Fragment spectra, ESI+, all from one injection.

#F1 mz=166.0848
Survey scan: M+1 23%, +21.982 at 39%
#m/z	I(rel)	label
103.0534	4.90	C8H7+ loss of CH5NO2
107.0476	5.89	C7H7O+ loss of C2H5NO
120.0802	100.00	C8H10N+ phenylalanine immonium
121.0831	5.04
149.0445	7.98
Result: Phenylalanine, NC(Cc1ccccc1)C(=O)O; C9H11NO2, [M+H]+. No standard was run. Retention 1.4 min. CE 11.
Chance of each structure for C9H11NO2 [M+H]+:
Phenylalanine, NC(Cc1ccccc1)C(=O)O 0.90
other 0.10

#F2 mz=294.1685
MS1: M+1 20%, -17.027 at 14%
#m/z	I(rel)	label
116.0520	3.03
118.0506	2.05
121.0997	2.26	C9H13+
142.1197	7.41
149.0951	3.06	C10H13O+
160.1321	40.21	C8H18NO2+
163.0362	2.38
165.1145	2.79
189.0326	2.00
193.1091	3.22
201.8865	2.98
203.1302	4.07	C13H17NO+•
204.1380	5.17	C13H18NO+ loss of C3H6O3
216.1340	1.97
218.1171	3.12	C13H16NO2+ loss of C3H8O2
224.1273	3.09	C12H18NO3+ loss of C4H6O
276.1565	4.84	C16H22NO3+ loss of H2O
294.1674	100.00	C16H24NO4+ (precursor)
Result: Ion formula probably C16H24NO4+. Retention 5.0 min. CE 21.

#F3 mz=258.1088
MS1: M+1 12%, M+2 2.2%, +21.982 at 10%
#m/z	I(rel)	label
104.1064	100.00	C5H14NO+ choline
105.1093	4.07
124.9992	23.90	C2H6O4P+
166.0622	5.25	C5H13NO3P+ loss of C3H8O3
184.0726	9.38	C5H15NO4P+ phosphocholine head group
258.1078	8.56	C8H21NO6P+ (precursor)
Result: Neutral formula C8H20NO6P ([M+H]+); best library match Glycero-3-phosphocholine, SMILES C[N+](C)(C)CCOP(=O)([O-])OCC(O)CO. Retention 2.0 min. CE 18.

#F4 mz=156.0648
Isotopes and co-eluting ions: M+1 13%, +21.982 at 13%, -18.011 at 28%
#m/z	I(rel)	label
107.0581	10.81
110.0598	100.00	C6H8NO+ loss of CH2O2
111.0108	6.63
112.0634	9.35
112.0813	7.29
113.0163	8.22
114.0647	20.08
115.0689	11.61
116.9933	6.42
123.0072	6.06
124.0155	5.16
125.0181	4.37
130.0801	4.05
137.0587	19.38
138.0242	6.36
138.0579	20.65
139.9234	7.29
156.0641	69.34	C7H10NO3+ (precursor)
Result: The ion is C7H10NO3+. Retention 1.4 min. CE 10.

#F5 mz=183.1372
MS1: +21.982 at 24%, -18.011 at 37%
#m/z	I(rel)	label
107.0852	21.53	C8H11+ loss of C3H8O2
109.0640	12.92	C7H9O+ loss of C4H10O
109.1005	10.91	C8H13+ loss of C3H6O2
110.0602	15.84
121.1009	11.37	C9H13+ loss of C2H6O2
123.0791	13.65	C8H11O+ loss of C3H8O
124.0782	16.98
124.1111	12.36
125.0578	28.54
125.0958	47.85	C8H13O+ loss of C3H6O
126.0932	21.90
127.0748	100.00	C7H11O2+ loss of C4H8
136.1181	13.34
154.1204	9.97
154.9818	12.18
165.0910	15.92
165.1233	12.45
166.1217	27.61
Result: The ion is C11H19O2+. Retention 4.7 min. CE 12.
Chance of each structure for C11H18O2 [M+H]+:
3,4-dimethyl-5-pentylideneoxolan-2-one, CCCCC=C1OC(=O)C(C)C1C 0.14
6-but-3-en-2-yl-3,5-dimethyloxan-2-one, C=CC(C)C1OC(=O)C(C)CC1C 0.04
other 0.82

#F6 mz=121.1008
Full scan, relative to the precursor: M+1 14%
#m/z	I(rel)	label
105.0688	50.39	C8H9+ loss of CH4
107.0689	2.85
108.0552	5.26
121.1006	100.00	C9H13+ (precursor)
Result: The ion is C9H13+. Retention 4.1 min. CE 7.

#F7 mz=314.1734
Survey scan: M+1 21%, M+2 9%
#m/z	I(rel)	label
105.0323	9.28	C7H5O+
107.0482	100.00	C7H7O+
109.0637	9.03	C7H9O+
121.0637	12.79	C8H9O+
126.0900	13.48	C7H12NO+
145.0623	11.83
151.0749	26.46	C9H11O2+
158.0715	8.36
165.0878	13.70
189.0900	24.68	C12H13O2+
190.0934	6.93
211.1084	9.15
237.0896	7.24	C16H13O2+ loss of C3H11NO
252.1126	23.33	C17H16O2+•
268.1067	13.12	C17H16O3+•
283.1321	31.03	C18H19O3+ loss of CH5N
299.1154	8.67
314.1730	38.23	C19H24NO3+ (precursor)
Result: The ion is C19H24NO3+. Retention 3.9 min. CE 23.

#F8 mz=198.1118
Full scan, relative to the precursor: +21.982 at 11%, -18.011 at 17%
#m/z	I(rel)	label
106.0622	6.54
109.0635	6.35	C7H9O+ loss of C3H7NO2
112.0759	6.17	C6H10NO+ loss of C4H6O2
124.0744	18.04	C7H10NO+ loss of C3H6O2
125.0830	18.52
126.0905	100.00	C7H12NO+ loss of C3H4O2
127.0943	10.30
139.9220	7.28
140.0677	5.95
141.0009	10.43
151.0860	6.30
152.1069	7.12	C9H14NO+ loss of CH2O2
153.1022	6.13
154.1320	14.76
164.0689	6.49	C9H10NO2+ loss of CH6O
180.1000	14.36	C10H14NO2+ loss of H2O
181.0976	7.93
198.1108	36.01	C10H16NO3+ (precursor)
Result: The ion is C10H16NO3+. Retention 1.8 min. CE 13.

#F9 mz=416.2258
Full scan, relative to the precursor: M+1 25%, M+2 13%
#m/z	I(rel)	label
101.0224	9.76	C4H5O3+
102.0907	24.87	C5H12NO+
115.0388	21.70	C5H7O3+
116.0498	4.07	C8H6N+
120.0422	8.26
123.1160	77.05	C9H15+
128.1057	6.97	C7H14NO+
130.1582	11.02	C8H20N+
145.0489	42.82	C6H9O4+
158.0936	4.18
159.0642	57.52	C7H11O4+
202.1056	41.14	C9H16NO4+
203.1099	16.85
216.1218	100.00	C10H18NO4+
217.1247	12.33
Result: Ion C20H34NO8+, likely [M+H]+ of C20H33NO8; structure open. Retention 5.2 min. CE 31.
Chance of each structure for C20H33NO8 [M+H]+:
COC(=O)CCC(=O)OCCN1C(C)(C)CC(OC(=O)CCC(=O)O)CC1(C)C (in silico) 0.17
other 0.83

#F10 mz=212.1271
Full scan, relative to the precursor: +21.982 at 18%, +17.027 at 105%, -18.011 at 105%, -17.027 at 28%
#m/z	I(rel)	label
107.0853	7.26	C8H11+
109.0639	8.00	C7H9O+
110.0595	63.33	C6H8NO+
123.0783	7.48
123.0911	10.16
124.0743	25.37	C7H10NO+ loss of C4H8O2
136.9692	4.70
138.1269	16.19	C9H16N+ loss of C2H2O3
139.0848	7.89
139.1306	4.74
142.1202	5.05
146.0936	6.28
151.0743	5.06	C9H11O2+ loss of C2H7NO
153.0928	11.58
166.1212	100.00	C10H16NO+ loss of CH2O2
170.0598	4.88
194.0070	4.90
194.1521	4.79
Result: The ion is C11H18NO3+. Retention 4.5 min. CE 15.

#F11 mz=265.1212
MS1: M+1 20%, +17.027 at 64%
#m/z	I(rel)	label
111.0435	11.07	C6H7O2+
126.0902	11.32
133.0983	7.24
149.0950	6.91	C10H13O+
179.0840	10.60	C14H11+ loss of C4H6O2
191.0841	9.50	C15H11+ loss of C3H6O2
202.0758	7.39	C16H10+•
218.0708	8.01	C16H10O+•
219.0791	17.16	C16H11O+ loss of C2H6O
221.0587	7.62	C15H9O2+ loss of C3H8
221.0962	11.36
222.1009	7.96
234.1029	55.91	C17H14O+•
235.0738	60.89	C16H11O2+ loss of C2H6
235.1082	7.68
236.0805	7.46
250.0972	53.76	C17H14O2+•
265.1211	100.00	C18H17O2+ (precursor)
Result: The ion is C18H17O2+. Retention 5.2 min. CE 19.

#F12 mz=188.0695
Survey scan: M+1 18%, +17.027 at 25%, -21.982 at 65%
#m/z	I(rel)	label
100.0744	45.56
112.0757	9.06
117.0677	5.85
118.0639	36.25	C8H8N+ loss of C3H2O2
129.0201	13.55
129.9926	11.46
130.0483	6.34
130.0854	6.45
140.0469	6.40
142.0621	8.55
143.0718	9.99
144.0801	34.55	C10H10N+ loss of CO2
146.0593	100.00	C9H8NO+ loss of C2H2O
147.0620	16.06
170.0587	8.03	C11H8NO+ loss of H2O
170.9934	7.18
171.1476	12.81
188.0690	55.42	C11H10NO2+ (precursor)
Result: The ion is C11H10NO2+. Retention 1.4 min. CE 13.

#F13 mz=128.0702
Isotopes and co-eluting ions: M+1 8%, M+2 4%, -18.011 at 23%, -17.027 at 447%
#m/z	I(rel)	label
100.0751	69.92	C5H10NO+ loss of CO
111.0439	2.99	C6H7O2+ loss of NH3
115.0502	4.31
128.0703	100.00	C6H10NO2+ (precursor)
Result: The ion is C6H10NO2+. Retention 3.1 min. CE 8.
Chance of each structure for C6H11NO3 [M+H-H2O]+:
adipamic acid, NC(=O)CCCCC(=O)O 0.28
other 0.72

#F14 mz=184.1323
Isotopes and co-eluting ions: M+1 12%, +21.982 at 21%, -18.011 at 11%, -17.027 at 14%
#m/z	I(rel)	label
109.0641	6.47	C7H9O+ loss of C3H9NO
110.0593	4.50	C6H8NO+ loss of C4H10O
110.0954	7.13	C7H12N+ loss of C3H6O2
111.0803	48.56	C7H11O+ loss of C3H7NO
111.0977	7.59
125.0603	8.17
126.0897	24.18	C7H12NO+ loss of C3H6O
127.0236	26.73
128.0700	4.96	C6H10NO2+ loss of C4H8
134.0939	4.75
138.0909	41.55	C8H12NO+ loss of C2H6O
139.1336	5.89
141.0880	5.89
149.0606	3.99
166.1213	18.29	C10H16NO+ loss of H2O
167.0663	5.18
168.0989	4.53
184.1330	100.00	C10H18NO2+ (precursor)
Result: The ion is C10H18NO2+. Retention 3.7 min. CE 12.

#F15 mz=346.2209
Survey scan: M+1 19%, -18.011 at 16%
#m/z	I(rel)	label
102.0909	100.00	C5H12NO+
123.1160	22.08	C9H15+
145.0487	4.46	C6H9O4+
346.2198	5.22	C17H32NO6+ (precursor)
Result: Ion C17H32NO6+, likely [M+H]+ of C17H31NO6; structure open. Retention 4.4 min. CE 25.
Chance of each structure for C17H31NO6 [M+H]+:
CC1(C)CC(OC(=O)CCC(=O)OCCO)CC(C)(C)N1CCO (in silico) 0.16
CC1(C)CC(OCCOC(=O)CCC(=O)O)CC(C)(C)N1CCO (in silico) 0.05
other 0.79

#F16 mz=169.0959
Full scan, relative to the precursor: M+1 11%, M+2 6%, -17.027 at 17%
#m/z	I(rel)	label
100.9651	3.50
108.0694	3.57
110.0683	2.91
110.0955	6.75	C7H12N+ loss of CHNO2
111.0420	6.36
111.0690	3.74
112.0756	3.78	C6H10NO+ loss of C2H3NO
120.0648	4.70
121.0754	7.89	C7H9N2+ loss of CH4O2
122.0568	4.80
123.0791	4.43
126.0911	4.70	C7H12NO+ loss of HNCO
133.0704	3.59
134.0611	4.98
140.0674	2.90
141.1052	5.43
151.0859	30.86	C8H11N2O+ loss of H2O
169.0957	100.00	C8H13N2O2+ (precursor)
Result: The ion is C8H13N2O2+. Retention 1.9 min. CE 11.

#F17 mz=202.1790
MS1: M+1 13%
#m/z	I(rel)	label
102.0910	75.00	C5H12NO+
105.0680	5.13
109.0637	5.62	C7H9O+ loss of C4H15NO
111.0802	4.42	C7H11O+ loss of C4H13NO
120.0766	3.67
125.0419	3.88
127.0252	4.64
143.0843	7.80
144.0946	3.56
146.0596	3.62
146.1168	6.36	C7H16NO2+ loss of C4H8
157.0633	5.17
158.0758	4.92
161.0960	4.48
173.0752	6.75
173.1025	3.60
184.0743	4.59
202.1785	100.00	C11H24NO2+ (precursor)
Result: The ion is C11H24NO2+. Retention 4.2 min. CE 14.
Chance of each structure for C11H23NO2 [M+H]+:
4-Hydroxy-1-(2-hydroxyethyl)-2,2,6,6-tetramethylpiperidine, CC1(C)CC(O)CC(C)(C)N1CCO 0.14
other 0.86

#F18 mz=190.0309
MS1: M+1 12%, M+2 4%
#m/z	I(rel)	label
108.0014	5.62
109.0094	48.83	C6H5S+ loss of C4H3NO
116.1052	4.20
117.0687	6.22
130.0647	5.65	C9H8N+ loss of COS
135.0275	7.78
135.9973	22.67	C7H4OS+•
136.0285	5.75
137.0049	100.00	C7H5OS+ loss of C3H3N
139.0194	5.82
156.1344	4.84
162.0004	9.17
162.0366	28.64	C9H8NS+ loss of CO
163.0177	4.87
173.0247	4.12
190.0301	42.07	C10H8NOS+ (precursor)
Result: The ion is C10H8NOS+. Retention 2.3 min. CE 13.
Chance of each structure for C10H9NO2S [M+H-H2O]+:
2-(2-cyanoethylsulfanyl)benzoic acid, N#CCCSc1ccccc1C(=O)O 0.09
2-(1-cyanoethylsulfanyl)benzoic acid, CC(C#N)Sc1ccccc1C(=O)O 0.03
other 0.88

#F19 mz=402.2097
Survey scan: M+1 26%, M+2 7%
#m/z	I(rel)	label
101.0232	14.93	C4H5O3+
102.0910	24.91	C5H12NO+
123.1157	24.22	C9H15+
124.1180	5.57
145.0495	59.62	C6H9O4+
146.0508	8.52
154.0860	5.44	C8H12NO2+
162.0762	5.07
202.1060	100.00	C9H16NO4+
203.1098	8.62
228.1231	4.37
232.0713	4.02
Result: Ion C19H32NO8+, likely [M+H]+ of C19H31NO8; structure open. Retention 4.2 min. CE 30.
Chance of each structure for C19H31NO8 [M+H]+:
CC1(C)CC(OC(=O)CCC(=O)O)CC(C)(C)N1CCOC(=O)CCC(=O)O (in silico) 0.22
other 0.78

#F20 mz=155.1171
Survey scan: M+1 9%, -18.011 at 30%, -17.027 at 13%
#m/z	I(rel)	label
106.0712	1.93
109.0636	3.02	C7H9O+ loss of CH6N2
109.0747	2.51	C6H9N2+ loss of C2H6O
110.0673	2.59
112.0754	8.61	C6H10NO+ loss of C2H5N
114.0902	4.73	C6H12NO+ loss of C2H3N
120.0797	2.94	C8H10N+ loss of H2O + NH3
121.0632	5.72
122.0807	5.10
125.1058	3.35	C7H13N2+ loss of CH2O
126.0913	5.10	C7H12NO+ loss of CH3N
128.0590	2.37
137.1060	29.17	C8H13N2+ loss of H2O
138.0919	4.13
138.1103	11.89
139.0742	12.19
140.0770	2.33
155.1169	100.00	C8H15N2O+ (precursor)
Result: The ion is C8H15N2O+. Retention 2.2 min. CE 10.

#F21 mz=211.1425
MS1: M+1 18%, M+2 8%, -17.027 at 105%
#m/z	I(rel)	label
107.0843	7.50	C8H11+
109.0642	16.86	C7H9O+
113.0692	5.32
114.0926	14.94
131.0848	8.29	C10H11+ loss of CH8N2O2
138.1270	14.23	C9H16N+ loss of C2H3NO2
149.0954	6.81	C10H13O+ loss of CH6N2O
150.0921	5.40
154.0721	19.57	C7H10N2O2+•
166.1215	10.83	C10H16NO+ loss of CH3NO
175.1112	8.50
183.0905	7.31
183.1477	57.57	C10H19N2O+ loss of CO
192.1350	5.89
193.0917	9.14
193.1307	6.75
194.1022	5.64
211.1425	100.00	C11H19N2O2+ (precursor)
Result: Ion C11H19N2O2+, likely [M+H]+ of C11H18N2O2; structure open. Retention 3.9 min. CE 14.
Chance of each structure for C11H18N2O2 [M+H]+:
Cyclo(proline-leucine), CC(C)CC1NC(=O)C2CCCN2C1=O 0.44
CC(C)CC1C(=O)NC2CCCC(=O)N21 0.06
other 0.50

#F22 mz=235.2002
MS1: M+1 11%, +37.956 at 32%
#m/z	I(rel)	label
102.0909	91.65	C5H12NO+
113.1130	4.11
116.0535	4.32
117.9944	9.18
118.9916	7.57
134.1170	39.99	C6H16NO2+
135.0133	4.74
142.1210	14.43	C8H16NO+ loss of C3H11NO2
160.1320	100.00	C8H18NO2+ loss of C3H9NO
161.1334	5.97
235.1995	12.82	C11H27N2O3+ (precursor)
Result: Ion C11H27N2O3+, likely [M+H]+ of C11H26N2O3; structure open. Retention 1.7 min. CE 16.
Chance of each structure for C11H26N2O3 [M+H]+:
1-[2-[bis(2-hydroxypropyl)amino]ethylamino]propan-2-ol, CC(O)CNCCN(CC(C)O)CC(C)O 0.21
other 0.79

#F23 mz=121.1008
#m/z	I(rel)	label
103.0533	5.15
104.9064	1.79
105.0687	33.79	C8H9+ loss of CH4
106.0765	4.10	C8H10+•
107.0473	3.94
107.0725	3.26
119.0857	1.89
121.1005	100.00	C9H13+ (precursor)
Result: The ion is C9H13+. This ion alone may not settle the call. Retention 5.0 min. CE 7.

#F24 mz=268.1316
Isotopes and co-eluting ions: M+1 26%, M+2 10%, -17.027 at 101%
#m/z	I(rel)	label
100.0748	5.38
107.0484	5.48
136.0604	5.38
152.1042	4.36
179.0839	4.48
180.0890	4.09
190.0762	4.81
191.0836	69.53	C15H11+ loss of C2H7NO2
192.0863	8.69
208.0873	8.04
218.0707	7.04
219.0792	84.91	C16H11O+ loss of CH7NO
220.0856	13.94
236.0825	23.67	C16H12O2+•
237.0851	4.96
251.1052	100.00	C17H15O2+ loss of NH3
252.1062	12.66
Result: C17H17NO2, [M+H]+: 1-methoxy-5,6,6a,7-tetrahydro-4H-dibenzo[de,g]quinolin-2-ol or an isomer (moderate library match). COc1c(O)cc2c3c1-c1ccccc1CC3NCC2. Retention 2.2 min. CE 19.

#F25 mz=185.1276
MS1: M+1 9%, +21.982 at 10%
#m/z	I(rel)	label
100.0751	8.49	C5H10NO+ loss of C4H7NO
125.1065	10.97	C7H13N2+ loss of C2H4O2
126.0910	100.00	C7H12NO+ loss of C2H5NO
127.0943	8.96
143.1163	10.50	C7H15N2O+ loss of C2H2O
166.1576	4.99
185.1266	13.24	C9H17N2O2+ (precursor)
Result: The ion is C9H17N2O2+. Retention 4.9 min. CE 12.

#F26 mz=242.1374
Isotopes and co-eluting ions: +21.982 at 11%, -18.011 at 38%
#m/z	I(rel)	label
108.0803	12.81	C7H10N+
109.0648	9.92	C7H9O+
110.0590	11.40	C6H8NO+
112.0747	44.70	C6H10NO+
126.0908	16.37	C7H12NO+
134.0945	10.38
135.0425	9.66
137.0590	15.34	C8H9O2+
138.0908	11.98	C8H12NO+
152.1056	17.44	C9H14NO+ loss of C3H6O3
156.0984	11.76
168.0637	11.61	C8H10NO3+ loss of C4H10O
182.1170	11.35	C10H16NO2+ loss of C2H4O2
199.1135	9.74
206.1178	17.13
210.0727	15.23
224.1261	100.00	C12H18NO3+ loss of H2O
242.1376	53.52	C12H20NO4+ (precursor)
Result: Ion C12H20NO4+, likely [M+H]+ of C12H19NO4; structure open. Retention 1.8 min. CE 17.

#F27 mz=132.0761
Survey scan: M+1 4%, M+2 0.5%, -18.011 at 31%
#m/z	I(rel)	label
114.0622	1.27
115.0492	1.67	C4H7N2O2+ loss of NH3
132.0757	100.00	C4H10N3O2+ (precursor)
Result: Ion C4H10N3O2+, likely [M+H]+ of C4H9N3O2; structure open. Retention 1.3 min. CE 8.1.
Chance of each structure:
2,5-Diketopiperazine, OC1=NCC(O)=NC1 as [M+NH4]+ 0.07
Dioxy-creatinine, CN1CC(O)=NC1=O as [M+NH4]+ 0.04
3-Guanidinopropionic acid, NC(N)=NCCC(=O)O as [M+H]+ 0.03
other 0.86

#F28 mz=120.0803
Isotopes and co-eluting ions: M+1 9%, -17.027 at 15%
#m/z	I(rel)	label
102.0446	1.77
103.0536	20.43	C8H7+ loss of NH3
104.0563	1.07
118.0640	3.56
120.0799	100.00	C8H10N+ (precursor)
Result: The ion is C8H10N+. May be an in-source fragment. Retention 1.4 min. CE 7.

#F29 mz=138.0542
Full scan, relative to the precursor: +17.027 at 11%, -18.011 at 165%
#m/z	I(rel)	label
120.0437	100.00	C7H6NO+ loss of H2O
138.0548	41.89	C7H8NO2+ (precursor)
Result: The ion is C7H8NO2+. Retention 1.6 min. CE 9.

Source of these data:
Organism or sample type: Homo sapiens
Mass spectrometer: Agilent 6550 QTOF
This injection: material: follicular fluid; clinical group: unexplained infertility; method: RPLC positive mode; sample source: Follicular fluid; fertility status: UI
Dataset: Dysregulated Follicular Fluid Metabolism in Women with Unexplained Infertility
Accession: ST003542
